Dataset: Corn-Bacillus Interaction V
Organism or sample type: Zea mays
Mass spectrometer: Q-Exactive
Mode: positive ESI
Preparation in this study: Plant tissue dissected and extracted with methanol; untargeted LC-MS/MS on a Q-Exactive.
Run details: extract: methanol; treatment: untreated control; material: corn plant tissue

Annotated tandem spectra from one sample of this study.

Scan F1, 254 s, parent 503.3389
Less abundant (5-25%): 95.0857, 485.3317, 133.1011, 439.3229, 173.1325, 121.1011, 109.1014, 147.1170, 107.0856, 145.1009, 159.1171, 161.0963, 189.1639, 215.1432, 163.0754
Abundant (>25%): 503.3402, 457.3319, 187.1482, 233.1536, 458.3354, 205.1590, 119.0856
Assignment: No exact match. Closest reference: a known compound, C=C(C)C1CCC2(C(=O)O)CCC3(C)C(CCC4C5(C)CCC(=O)C(C)(C)C5C(O)CC43C)C12 ([M+H]+ 471.3469), shifted by +31.9898 (+O2). Likely C30H46O6, observed as [M+H]+. The formula is firmer than the structure.
Assigned peaks: 503.3402 = precursor; 439.3229 = C29H43O3+ (CH2O2 + H2O lost); 233.1536 = C15H21O2+; 205.1590 = C14H21O+; 189.1639 = C14H21+; 187.1482 = C14H19+; 173.1325 = C13H17+; 163.0754 = C10H11O2+; 159.1171 = C12H15+; 147.1170 = C11H15+; 145.1009 = C11H13+; 133.1011 = C10H13+; 121.1011 = C9H13+; 119.0856 = C9H11+; 109.1014 = C8H13+; 107.0856 = C8H11+; 95.0857 = C7H11+

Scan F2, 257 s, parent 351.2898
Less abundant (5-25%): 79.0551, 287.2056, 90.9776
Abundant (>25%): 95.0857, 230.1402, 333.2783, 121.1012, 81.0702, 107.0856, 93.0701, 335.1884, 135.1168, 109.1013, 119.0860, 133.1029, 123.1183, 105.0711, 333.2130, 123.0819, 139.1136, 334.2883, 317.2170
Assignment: Ion formula C22H39O3+; adduct and structure open. (p = 0.98).
Assigned peaks: 333.2783 = C22H37O2+ (H2O lost); 135.1168 = C10H15+; 123.0819 = C8H11O+; 121.1012 = C9H13+; 119.0860 = C9H11+; 109.1013 = C8H13+; 107.0856 = C8H11+; 105.0711 = C8H9+; 95.0857 = C7H11+; 93.0701 = C7H9+; 81.0702 = C6H9+; 79.0551 = C6H7+

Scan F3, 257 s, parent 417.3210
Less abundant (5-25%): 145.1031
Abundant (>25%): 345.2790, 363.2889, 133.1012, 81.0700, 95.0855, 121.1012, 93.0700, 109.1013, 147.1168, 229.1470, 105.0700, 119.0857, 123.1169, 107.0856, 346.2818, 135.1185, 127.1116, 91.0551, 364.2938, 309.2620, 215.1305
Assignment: Ion formula probably C23H45O6+. (p = 0.63).
Assigned peaks: 363.2889 = C23H39O3+ (3 H2O lost); 345.2790 = C23H37O2+ (H8O4 lost); 147.1168 = C11H15+; 133.1012 = C10H13+; 127.1116 = C8H15O+; 123.1169 = C9H15+; 121.1012 = C9H13+; 119.0857 = C9H11+; 109.1013 = C8H13+; 107.0856 = C8H11+; 105.0700 = C8H9+; 95.0855 = C7H11+; 93.0700 = C7H9+; 91.0551 = C7H7+; 81.0700 = C6H9+

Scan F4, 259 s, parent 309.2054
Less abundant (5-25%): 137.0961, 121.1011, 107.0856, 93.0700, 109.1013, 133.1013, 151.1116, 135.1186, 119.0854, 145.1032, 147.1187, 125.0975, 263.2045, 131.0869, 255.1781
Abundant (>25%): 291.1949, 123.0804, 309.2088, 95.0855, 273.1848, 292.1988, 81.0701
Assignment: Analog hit: FA 18:2;O3 | [M+H-2H2O]+ | delta +15.9949 | +O. Ion formula C18H29O4+. The scaffold is a hypothesis.
Assigned peaks: 309.2088 = precursor; 291.1949 = C18H27O3+ (H2O lost); 273.1848 = C18H25O2+ (2 H2O lost); 151.1116 = C10H15O+ (C8H14O3 lost); 137.0961 = C9H13O+ (C9H16O3 lost); 133.1013 = C10H13+ (C8H16O4 lost); 131.0869 = C10H11+ (C8H18O4 lost); 125.0975 = C8H13O+ (C10H16O3 lost); 123.0804 = C8H11O+ (C10H18O3 lost); 121.1011 = C9H13+ (C9H16O4 lost); 119.0854 = C9H11+ (C9H18O4 lost); 109.1013 = C8H13+; 107.0856 = C8H11+; 95.0855 = C7H11+; 93.0700 = C7H9+; 81.0701 = C6H9+

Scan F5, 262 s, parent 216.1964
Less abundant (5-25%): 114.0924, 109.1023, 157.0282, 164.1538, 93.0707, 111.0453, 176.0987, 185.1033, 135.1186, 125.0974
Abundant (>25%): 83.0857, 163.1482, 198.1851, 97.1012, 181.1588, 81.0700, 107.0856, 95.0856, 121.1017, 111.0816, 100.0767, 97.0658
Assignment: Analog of 3-hydroxylauric acid (CCCCCCCCCC(O)CC(=O)O); mass difference -0.9840, +HN -O. Ion C12H26NO2+, neutral C12H25NO2. Probably O replaced by NH (such as acid to amide); the site is not known. The scaffold is a hypothesis.
Assigned peaks: 198.1851 = C12H24NO+ (H2O lost); 181.1588 = C12H21O+ (H2O + NH3 lost); 163.1482 = C12H19+ (2 H2O + NH3 lost); 121.1017 = C9H13+ (C3H13NO2 lost); 114.0924 = C6H12NO+ (C6H14O lost); 111.0816 = C7H11O+ (C5H15NO lost); 109.1023 = C8H13+ (C4H13NO2 lost); 107.0856 = C8H11+ (C4H15NO2 lost); 100.0767 = C5H10NO+ (C7H16O lost); 97.1012 = C7H13+ (C5H13NO2 lost); 97.0658 = C6H9O+ (C6H17NO lost); 95.0856 = C7H11+ (C5H15NO2 lost); 93.0707 = C7H9+ (C5H17NO2 lost); 83.0857 = C6H11+ (C6H15NO2 lost); 81.0700 = C6H9+ (C6H17NO2 lost)

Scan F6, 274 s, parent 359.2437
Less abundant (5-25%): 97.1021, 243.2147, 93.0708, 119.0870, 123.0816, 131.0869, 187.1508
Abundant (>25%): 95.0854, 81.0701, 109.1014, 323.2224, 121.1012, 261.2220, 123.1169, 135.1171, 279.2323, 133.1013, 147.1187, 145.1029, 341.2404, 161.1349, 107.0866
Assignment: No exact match. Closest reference: 8-hydroxy-8-(3-octyloxiran-2-yl)octanoic acid, CCCCCCCCC1OC1C(O)CCCCCCC(=O)O ([M+H]+ 315.2530), shifted by +43.9898 (+CO2). So [M+H]+ of C19H34O6. Treat the relationship as a lead only.
Assigned peaks: 323.2224 = C19H31O4+ (2 H2O lost); 279.2323 = C18H31O2+ (CH4O4 lost); 261.2220 = C18H29O+ (CH6O5 lost); 135.1171 = C10H15+; 131.0869 = C10H11+; 123.1169 = C9H15+; 123.0816 = C8H11O+; 121.1012 = C9H13+; 109.1014 = C8H13+; 107.0866 = C8H11+; 97.1021 = C7H13+; 95.0854 = C7H11+; 93.0708 = C7H9+; 81.0701 = C6H9+

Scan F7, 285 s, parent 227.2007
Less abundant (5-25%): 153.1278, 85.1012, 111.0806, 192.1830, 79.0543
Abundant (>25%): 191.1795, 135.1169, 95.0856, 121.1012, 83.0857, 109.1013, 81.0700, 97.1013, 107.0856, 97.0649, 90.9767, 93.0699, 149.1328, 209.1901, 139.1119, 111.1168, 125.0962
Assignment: C14H27O2+; most likely C14H26O2 as [M+H]+. No structure assigned. (p = 0.95).
Assigned peaks: 209.1901 = C14H25O+ (H2O lost); 191.1795 = C14H23+ (2 H2O lost); 153.1278 = C10H17O+ (C4H10O lost); 149.1328 = C11H17+ (C3H10O2 lost); 139.1119 = C9H15O+ (C5H12O lost); 125.0962 = C8H13O+ (C6H14O lost); 121.1012 = C9H13+ (C5H14O2 lost); 111.1168 = C8H15+ (C6H12O2 lost); 111.0806 = C7H11O+ (C7H16O lost); 109.1013 = C8H13+ (C6H14O2 lost); 107.0856 = C8H11+ (C6H16O2 lost); 97.1013 = C7H13+ (C7H14O2 lost); 97.0649 = C6H9O+ (C8H18O lost); 95.0856 = C7H11+ (C7H16O2 lost); 93.0699 = C7H9+ (C7H18O2 lost); 85.1012 = C6H13+ (C8H14O2 lost); 83.0857 = C6H11+ (C8H16O2 lost); 81.0700 = C6H9+ (C8H18O2 lost); 79.0543 = C6H7+ (C8H20O2 lost)
Structure candidates, most likely first: delta-Tetradecalactone, CCCCCCCCCC1CCCC(=O)O1 as [M+H]+, p=0.25; gamma-Tetradecalactone, CCCCCCCCCCC1CCC(=O)O1 as [M+H]+, p=0.07; hydroxytetradecanoate, CCCCCCCCCCCC(O)CC(=O)O as [M+H-H2O]+, p=0.06; none of these, p=0.62

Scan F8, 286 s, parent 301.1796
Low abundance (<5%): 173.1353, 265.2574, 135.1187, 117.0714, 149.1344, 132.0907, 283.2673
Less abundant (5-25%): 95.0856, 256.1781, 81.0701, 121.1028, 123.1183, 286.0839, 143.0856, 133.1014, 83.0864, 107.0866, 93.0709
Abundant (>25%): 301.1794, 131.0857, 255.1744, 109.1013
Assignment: C19H25O3+; most likely C19H24O3 as [M+H]+. No structure assigned. Likely class: Prenol lipids. (p = 0.95).
Assigned peaks: 301.1794 = precursor; 255.1744 = C18H23O+ (CH2O2 lost); 143.0856 = C11H11+ (C8H14O3 lost); 133.1014 = C10H13+ (C9H12O3 lost); 131.0857 = C10H11+ (C9H14O3 lost); 109.1013 = C8H13+ (C11H12O3 lost); 107.0866 = C8H11+ (C11H14O3 lost); 95.0856 = C7H11+; 93.0709 = C7H9+; 83.0864 = C6H11+; 81.0701 = C6H9+
Structure candidates for C19H24O3 [M+H]+, most likely first: Angustanoic acid G, CC(=O)c1ccc2c(c1)CCC1C(C)(C(=O)O)CCCC21C, p=0.49; none of these, p=0.51

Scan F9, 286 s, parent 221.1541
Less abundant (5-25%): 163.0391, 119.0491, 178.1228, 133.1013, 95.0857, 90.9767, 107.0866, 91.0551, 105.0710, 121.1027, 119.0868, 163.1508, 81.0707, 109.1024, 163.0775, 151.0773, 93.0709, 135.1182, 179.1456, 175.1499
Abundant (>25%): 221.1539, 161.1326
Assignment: Ion formula C14H21O2+; adduct and structure open. (p = 1.00).
Assigned peaks: 221.1539 = precursor; 161.1326 = C12H17+ (C2H4O2 lost); 135.1182 = C10H15+ (C4H6O2 lost); 133.1013 = C10H13+ (C4H8O2 lost); 119.0868 = C9H11+ (C5H10O2 lost); 119.0491 = C8H7O+ (C6H14O lost); 109.1024 = C8H13+ (C6H8O2 lost); 107.0866 = C8H11+ (C6H10O2 lost); 105.0710 = C8H9+ (C6H12O2 lost); 95.0857 = C7H11+ (C7H10O2 lost); 93.0709 = C7H9+ (C7H12O2 lost); 91.0551 = C7H7+ (C7H14O2 lost); 81.0707 = C6H9+ (C8H12O2 lost)

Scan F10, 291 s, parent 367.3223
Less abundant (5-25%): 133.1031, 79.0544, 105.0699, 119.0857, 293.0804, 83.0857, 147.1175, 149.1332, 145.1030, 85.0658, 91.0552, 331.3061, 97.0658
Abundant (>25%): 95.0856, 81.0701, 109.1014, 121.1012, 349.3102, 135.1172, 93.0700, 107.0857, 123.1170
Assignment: Level 3: related to FA 20:2, with +C3H6O (+58.0419 Da). So [M+H]+ of C23H42O3. The formula is firmer than the structure.
Assigned peaks: 349.3102 = C23H41O2+ (H2O lost); 149.1332 = C11H17+; 147.1175 = C11H15+; 135.1172 = C10H15+; 123.1170 = C9H15+; 121.1012 = C9H13+; 119.0857 = C9H11+; 109.1014 = C8H13+; 107.0857 = C8H11+; 105.0699 = C8H9+; 97.0658 = C6H9O+; 95.0856 = C7H11+; 93.0700 = C7H9+; 91.0552 = C7H7+; 85.0658 = C5H9O+; 83.0857 = C6H11+; 81.0701 = C6H9+; 79.0544 = C6H7+

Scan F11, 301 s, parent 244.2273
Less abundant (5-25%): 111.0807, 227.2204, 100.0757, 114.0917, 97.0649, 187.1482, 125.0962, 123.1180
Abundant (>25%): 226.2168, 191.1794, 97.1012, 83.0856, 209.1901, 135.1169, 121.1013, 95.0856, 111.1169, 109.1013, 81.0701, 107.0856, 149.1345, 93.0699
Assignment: Ion formula C14H30NO2+; adduct and structure open. (p = 1.00).
Assigned peaks: 226.2168 = C14H28NO+ (H2O lost); 209.1901 = C14H25O+ (H2O + NH3 lost); 191.1794 = C14H23+ (2 H2O + NH3 lost); 125.0962 = C8H13O+ (C6H17NO lost); 123.1180 = C9H15+ (C5H15NO2 lost); 121.1013 = C9H13+ (C5H17NO2 lost); 114.0917 = C6H12NO+ (C8H18O lost); 111.1169 = C8H15+ (C6H15NO2 lost); 111.0807 = C7H11O+ (C7H19NO lost); 109.1013 = C8H13+ (C6H17NO2 lost); 107.0856 = C8H11+ (C6H19NO2 lost); 100.0757 = C5H10NO+ (C9H20O lost); 97.1012 = C7H13+ (C7H17NO2 lost); 97.0649 = C6H9O+ (C8H21NO lost); 95.0856 = C7H11+ (C7H19NO2 lost); 93.0699 = C7H9+ (C7H21NO2 lost); 83.0856 = C6H11+ (C8H19NO2 lost); 81.0701 = C6H9+ (C8H21NO2 lost)

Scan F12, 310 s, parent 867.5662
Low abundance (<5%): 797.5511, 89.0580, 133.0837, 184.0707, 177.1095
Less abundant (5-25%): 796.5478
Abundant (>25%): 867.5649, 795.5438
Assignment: Unassigned.

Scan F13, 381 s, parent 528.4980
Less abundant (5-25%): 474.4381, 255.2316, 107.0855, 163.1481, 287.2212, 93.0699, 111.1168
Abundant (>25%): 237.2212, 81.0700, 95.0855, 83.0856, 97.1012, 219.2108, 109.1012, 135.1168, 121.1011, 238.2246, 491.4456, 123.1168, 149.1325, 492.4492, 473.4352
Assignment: C32H66NO4+; most likely C32H62O4 as [M+NH4]+. No structure assigned. Likely class: Fatty Acyls. (p = 0.95).
Assigned peaks: 287.2212 = C16H31O4+; 255.2316 = C16H31O2+; 237.2212 = C16H29O+; 219.2108 = C16H27+; 163.1481 = C12H19+; 149.1325 = C11H17+; 135.1168 = C10H15+; 123.1168 = C9H15+; 121.1011 = C9H13+; 111.1168 = C8H15+; 109.1012 = C8H13+; 107.0855 = C8H11+; 97.1012 = C7H13+; 95.0855 = C7H11+; 93.0699 = C7H9+; 83.0856 = C6H11+; 81.0700 = C6H9+

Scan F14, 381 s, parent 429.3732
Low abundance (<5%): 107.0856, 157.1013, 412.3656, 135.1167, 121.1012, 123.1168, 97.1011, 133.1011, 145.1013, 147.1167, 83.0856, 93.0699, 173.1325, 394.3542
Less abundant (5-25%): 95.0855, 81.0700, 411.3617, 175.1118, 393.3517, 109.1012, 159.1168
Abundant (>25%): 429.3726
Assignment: Level 3: related to the [M+H]+ ion of 7-Oxocholesterol, CC(C)CCCC(C)C1CCC2C3C(=O)C=C4CC(O)CCC4(C)C3CCC12C, with +C2H4 (+28.0313 Da). Formula C29H48O2, [M+H]+. The link is tentative.
Assigned peaks: 429.3726 = precursor; 411.3617 = C29H47O+ (H2O lost); 393.3517 = C29H45+ (2 H2O lost); 175.1118 = C12H15O+; 173.1325 = C13H17+; 159.1168 = C12H15+; 157.1013 = C12H13+; 147.1167 = C11H15+; 145.1013 = C11H13+; 135.1167 = C10H15+; 133.1011 = C10H13+; 123.1168 = C9H15+; 121.1012 = C9H13+; 109.1012 = C8H13+; 107.0856 = C8H11+; 97.1011 = C7H13+; 95.0855 = C7H11+; 93.0699 = C7H9+; 83.0856 = C6H11+; 81.0700 = C6H9+

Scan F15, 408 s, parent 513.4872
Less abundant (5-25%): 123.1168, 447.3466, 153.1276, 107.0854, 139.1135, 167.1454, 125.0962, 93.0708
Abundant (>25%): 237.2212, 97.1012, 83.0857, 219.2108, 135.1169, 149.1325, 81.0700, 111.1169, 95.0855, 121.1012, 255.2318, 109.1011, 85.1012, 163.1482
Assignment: Ion formula C32H65O4+; adduct and structure open. (p = 0.94).
Assigned peaks: 255.2318 = C16H31O2+; 237.2212 = C16H29O+; 219.2108 = C16H27+; 163.1482 = C12H19+; 153.1276 = C10H17O+; 149.1325 = C11H17+; 135.1169 = C10H15+; 125.0962 = C8H13O+; 123.1168 = C9H15+; 121.1012 = C9H13+; 111.1169 = C8H15+; 109.1011 = C8H13+; 107.0854 = C8H11+; 97.1012 = C7H13+; 95.0855 = C7H11+; 93.0708 = C7H9+; 85.1012 = C6H13+; 83.0857 = C6H11+; 81.0700 = C6H9+
